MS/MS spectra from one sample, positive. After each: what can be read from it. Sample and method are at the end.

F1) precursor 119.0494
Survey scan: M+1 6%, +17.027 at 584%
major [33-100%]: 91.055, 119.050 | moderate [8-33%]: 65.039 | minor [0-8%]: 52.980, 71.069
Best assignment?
Composition C8H7O+; not identified further. Another ion of the same compound would help confirm this. RT = 566 s.
Peak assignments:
  65.039 C5H5+ (loss of C3H2O)
  91.055 C7H7+ (loss of CO)
  119.050 precursor

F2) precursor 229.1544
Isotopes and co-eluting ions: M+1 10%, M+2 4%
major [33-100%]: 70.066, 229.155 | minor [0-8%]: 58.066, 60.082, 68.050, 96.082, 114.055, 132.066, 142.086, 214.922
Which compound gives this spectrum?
Composition C11H21N2O3+; not identified further. Class: Carboxylic acids and derivatives. RT = 566 s.
Peak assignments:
  58.066 C3H8N+
  60.082 C3H10N+
  70.066 C4H8N+
  96.082 C6H10N+
  132.066 C5H10NO3+ (loss of C6H11N)
  142.086 C7H12NO2+ (loss of C4H9NO)
  229.155 precursor
Structure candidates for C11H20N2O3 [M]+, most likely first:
  30% Tmap, CC(C(=O)N1CCCC1C(=O)[O-])[N+](C)(C)C
  70% something else

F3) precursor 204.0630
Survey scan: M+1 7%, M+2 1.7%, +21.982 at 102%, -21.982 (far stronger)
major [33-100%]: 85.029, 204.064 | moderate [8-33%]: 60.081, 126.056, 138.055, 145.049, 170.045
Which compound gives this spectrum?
Composition C9H11NNaO3+; not identified further. Another ion of the same compound would help confirm this. RT = 569 s.
Peak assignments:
  85.029 C4H5O2+
  126.056 C6H8NO2+ (loss of C3H3NaO)
  138.055 C7H8NO2+ (loss of C2H3NaO)
  204.064 precursor

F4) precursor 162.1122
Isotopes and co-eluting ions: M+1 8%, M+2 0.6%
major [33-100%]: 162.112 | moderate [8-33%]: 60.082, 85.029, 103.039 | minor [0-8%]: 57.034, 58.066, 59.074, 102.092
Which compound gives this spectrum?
Composition C7H16NO3+; not identified further. Class: Organonitrogen compounds. RT = 574 s.
Peak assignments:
  57.034 C3H5O+
  58.066 C3H8N+
  60.082 C3H10N+
  85.029 C4H5O2+ (loss of C3H11NO)
  102.092 C5H12NO+ (loss of C2H4O2)
  103.039 C4H7O3+ (loss of C3H9N)
  162.112 precursor

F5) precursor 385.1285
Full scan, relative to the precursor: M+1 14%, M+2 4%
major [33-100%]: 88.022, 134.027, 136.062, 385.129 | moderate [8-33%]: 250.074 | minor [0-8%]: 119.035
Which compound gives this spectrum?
Putatively S-adenosylhomocysteine (C14H20N6O5S, [M+H]+): Nc1ncnc2c1ncn2C1OC(CSCCC(N)C(=O)O)C(O)C1O. (5-deoxyribonucleosides). RT = 589 s.
Peak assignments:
  88.022 C3H6NS+
  119.035 C5H3N4+
  134.027 C4H8NO2S+ from *SCCC(N)C(=O)O
  136.062 C5H6N5+ protonated adenine
  250.074 C9H16NO5S+ from *C1OC(CSCCC(N)C(=O)O)C(O)C1O
  385.129 precursor

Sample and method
Source: Mus musculus
Acquired on: Thermo Q Exactive HF hybrid Orbitrap
Time: postnatal day 10
Health: normal control
Extract: 80% methanol
Method: HILIC; SeQuant ZIC-pHILIC (150 x 2.1mm, 5um)
Material: Retina
Strain: C57BL/6J
Treatment: vehicle (PBS)
Study: Postnatal hyperglycemia alters amino acid profile in retinas
Repository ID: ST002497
